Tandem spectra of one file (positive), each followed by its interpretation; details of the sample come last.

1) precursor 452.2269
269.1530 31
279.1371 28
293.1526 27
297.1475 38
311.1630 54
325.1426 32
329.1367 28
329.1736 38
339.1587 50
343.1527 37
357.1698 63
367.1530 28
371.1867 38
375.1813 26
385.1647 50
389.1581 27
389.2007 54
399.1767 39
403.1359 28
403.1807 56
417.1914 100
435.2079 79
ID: Ion C23H34NO8+, likely [M+NH4]+ of C23H30O8; structure open. Estimated probability 0.96. RT = 451 s

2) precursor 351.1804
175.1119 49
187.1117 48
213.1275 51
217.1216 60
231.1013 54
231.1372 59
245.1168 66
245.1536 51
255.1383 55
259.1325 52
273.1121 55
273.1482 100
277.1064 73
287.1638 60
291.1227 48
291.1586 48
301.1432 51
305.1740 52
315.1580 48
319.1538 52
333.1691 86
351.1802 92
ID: Composition C19H27O6+; not identified further. Estimated probability 1.00. RT = 455 s

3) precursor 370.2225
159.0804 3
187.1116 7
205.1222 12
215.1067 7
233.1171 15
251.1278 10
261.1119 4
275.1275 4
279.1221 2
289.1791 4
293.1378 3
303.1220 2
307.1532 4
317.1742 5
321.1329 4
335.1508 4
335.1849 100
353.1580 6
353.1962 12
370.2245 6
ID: Ion C19H32NO6+, likely [M+NH4]+ of C19H28O6; structure open. Estimated probability 0.98. RT = 445 s

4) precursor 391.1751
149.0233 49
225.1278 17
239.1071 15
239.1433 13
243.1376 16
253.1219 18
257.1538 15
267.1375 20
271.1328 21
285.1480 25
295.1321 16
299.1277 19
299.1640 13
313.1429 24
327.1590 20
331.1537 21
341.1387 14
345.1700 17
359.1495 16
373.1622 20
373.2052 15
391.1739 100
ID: Composition C21H27O7+; not identified further. Estimated probability 1.00. RT = 431 s

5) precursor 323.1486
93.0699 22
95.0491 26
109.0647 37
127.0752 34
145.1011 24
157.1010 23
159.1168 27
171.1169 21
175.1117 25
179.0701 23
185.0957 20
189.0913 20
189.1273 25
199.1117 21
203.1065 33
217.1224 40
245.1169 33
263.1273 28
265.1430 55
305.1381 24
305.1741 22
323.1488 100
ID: Composition C17H23O6+; not identified further. Estimated probability 1.00. RT = 456 s

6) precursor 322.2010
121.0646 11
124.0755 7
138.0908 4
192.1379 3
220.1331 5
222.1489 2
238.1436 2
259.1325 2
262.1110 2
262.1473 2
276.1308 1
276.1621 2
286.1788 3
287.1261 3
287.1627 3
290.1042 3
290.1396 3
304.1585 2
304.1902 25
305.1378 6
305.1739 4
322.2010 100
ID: Composition C18H28NO4+; not identified further. Estimated probability 1.00. RT = 423 s

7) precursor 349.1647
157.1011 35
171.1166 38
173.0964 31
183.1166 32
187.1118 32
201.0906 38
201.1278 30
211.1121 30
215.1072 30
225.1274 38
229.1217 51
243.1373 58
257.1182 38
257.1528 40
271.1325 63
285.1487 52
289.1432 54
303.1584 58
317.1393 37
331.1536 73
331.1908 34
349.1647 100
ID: Composition C19H25O6+; not identified further. Estimated probability 1.00. RT = 417 s

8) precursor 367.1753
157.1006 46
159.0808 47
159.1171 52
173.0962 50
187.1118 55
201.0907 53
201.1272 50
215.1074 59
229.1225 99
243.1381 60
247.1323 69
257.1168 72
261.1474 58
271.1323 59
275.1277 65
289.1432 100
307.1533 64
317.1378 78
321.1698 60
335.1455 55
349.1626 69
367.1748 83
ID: Composition C19H27O7+; not identified further. Estimated probability 1.00. RT = 459 s

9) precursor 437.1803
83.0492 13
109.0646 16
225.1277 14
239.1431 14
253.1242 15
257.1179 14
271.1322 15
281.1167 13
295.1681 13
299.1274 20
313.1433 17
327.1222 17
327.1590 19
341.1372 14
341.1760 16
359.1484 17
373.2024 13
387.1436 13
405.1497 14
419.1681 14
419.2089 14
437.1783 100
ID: Composition C22H29O9+; not identified further. Estimated probability 0.94. RT = 444 s

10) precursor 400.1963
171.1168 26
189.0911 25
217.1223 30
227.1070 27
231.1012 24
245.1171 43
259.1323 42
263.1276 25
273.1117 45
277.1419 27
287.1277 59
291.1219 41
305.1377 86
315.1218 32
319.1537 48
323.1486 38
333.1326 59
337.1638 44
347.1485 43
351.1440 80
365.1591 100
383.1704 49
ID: Ion C19H30NO8+, likely [M+NH4]+ of C19H26O8; structure open. Estimated probability 0.97. RT = 422 s

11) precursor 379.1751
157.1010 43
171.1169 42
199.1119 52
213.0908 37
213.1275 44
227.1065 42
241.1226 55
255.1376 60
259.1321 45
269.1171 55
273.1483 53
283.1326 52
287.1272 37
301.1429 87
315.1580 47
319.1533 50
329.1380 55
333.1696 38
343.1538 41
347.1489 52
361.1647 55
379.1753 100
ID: Composition C20H27O7+; not identified further. Estimated probability 1.00. RT = 429 s

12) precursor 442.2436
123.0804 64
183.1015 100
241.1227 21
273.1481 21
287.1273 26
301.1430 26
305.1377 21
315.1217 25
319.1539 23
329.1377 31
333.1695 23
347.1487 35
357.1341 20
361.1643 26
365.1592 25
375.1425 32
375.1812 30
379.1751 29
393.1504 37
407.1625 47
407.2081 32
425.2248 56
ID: Ion C22H36NO8+, likely [M+NH4]+ of C22H32O8; structure open. Estimated probability 0.96. RT = 428 s

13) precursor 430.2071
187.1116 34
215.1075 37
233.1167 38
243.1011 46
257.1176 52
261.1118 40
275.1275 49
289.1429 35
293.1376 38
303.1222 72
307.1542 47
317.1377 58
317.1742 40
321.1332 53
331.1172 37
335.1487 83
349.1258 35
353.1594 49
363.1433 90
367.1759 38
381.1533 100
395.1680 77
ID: Ion C20H32NO9+, likely [M+NH4]+ of C20H28O9; structure open. Estimated probability 0.97. RT = 448 s

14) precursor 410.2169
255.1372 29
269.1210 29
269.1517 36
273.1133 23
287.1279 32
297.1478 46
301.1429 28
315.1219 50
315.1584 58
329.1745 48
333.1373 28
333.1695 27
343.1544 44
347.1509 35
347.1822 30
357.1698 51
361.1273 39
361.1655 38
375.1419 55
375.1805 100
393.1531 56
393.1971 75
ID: Ion C21H32NO7+, likely [M+NH4]+ of C21H28O7; structure open. Estimated probability 0.96. RT = 431 s

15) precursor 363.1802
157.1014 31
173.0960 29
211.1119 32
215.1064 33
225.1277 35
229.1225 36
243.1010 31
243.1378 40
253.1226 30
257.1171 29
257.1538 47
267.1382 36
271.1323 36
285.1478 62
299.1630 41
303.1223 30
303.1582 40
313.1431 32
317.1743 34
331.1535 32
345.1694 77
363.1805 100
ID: Composition C20H27O6+; not identified further. Estimated probability 1.00. RT = 443 s

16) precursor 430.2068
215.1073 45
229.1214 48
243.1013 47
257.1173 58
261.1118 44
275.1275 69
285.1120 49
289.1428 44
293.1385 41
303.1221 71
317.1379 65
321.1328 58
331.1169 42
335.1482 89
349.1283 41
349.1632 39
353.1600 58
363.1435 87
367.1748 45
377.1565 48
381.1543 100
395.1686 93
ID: Composition C20H32NO9+; not identified further. Estimated probability 1.00. RT = 426 s

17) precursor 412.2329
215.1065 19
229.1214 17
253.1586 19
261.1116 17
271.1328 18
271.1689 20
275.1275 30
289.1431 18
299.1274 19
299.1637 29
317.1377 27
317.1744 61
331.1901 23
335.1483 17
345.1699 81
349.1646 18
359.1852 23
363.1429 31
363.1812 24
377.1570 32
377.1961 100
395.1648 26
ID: Ion C21H34NO7+, likely [M+NH4]+ of C21H30O7; structure open. Estimated probability 0.96. RT = 450 s

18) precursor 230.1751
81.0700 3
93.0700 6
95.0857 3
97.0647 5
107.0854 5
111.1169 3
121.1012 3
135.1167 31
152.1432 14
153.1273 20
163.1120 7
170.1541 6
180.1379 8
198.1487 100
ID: Ion C12H24NO3+, likely [M+H]+ of C12H23NO3; structure open. Likely class: Fatty Acyls. Estimated probability 1.00. RT = 447 s

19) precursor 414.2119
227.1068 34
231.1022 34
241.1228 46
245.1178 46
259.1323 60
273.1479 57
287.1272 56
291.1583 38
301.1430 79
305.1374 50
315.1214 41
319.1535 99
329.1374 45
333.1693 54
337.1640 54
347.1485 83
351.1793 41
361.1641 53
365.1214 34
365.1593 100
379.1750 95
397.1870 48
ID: Ion C20H32NO8+, likely [M+NH4]+ of C20H28O8; structure open. Estimated probability 0.97. RT = 456 s

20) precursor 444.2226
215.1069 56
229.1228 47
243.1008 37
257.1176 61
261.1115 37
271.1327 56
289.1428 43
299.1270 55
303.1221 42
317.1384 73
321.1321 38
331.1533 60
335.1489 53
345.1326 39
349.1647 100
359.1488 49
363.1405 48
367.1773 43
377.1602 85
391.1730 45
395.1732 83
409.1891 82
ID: Ion C21H34NO9+, likely [M+NH4]+ of C21H30O9; structure open. Estimated probability 0.91. RT = 460 s

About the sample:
Source given for the study: environmental samples
Instrument: Q Exactive
This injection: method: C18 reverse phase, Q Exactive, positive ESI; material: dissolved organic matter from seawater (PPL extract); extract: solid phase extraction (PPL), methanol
Study: Lab ETNP 2017 and 2018
Keywords: DOM, marine metabolomes
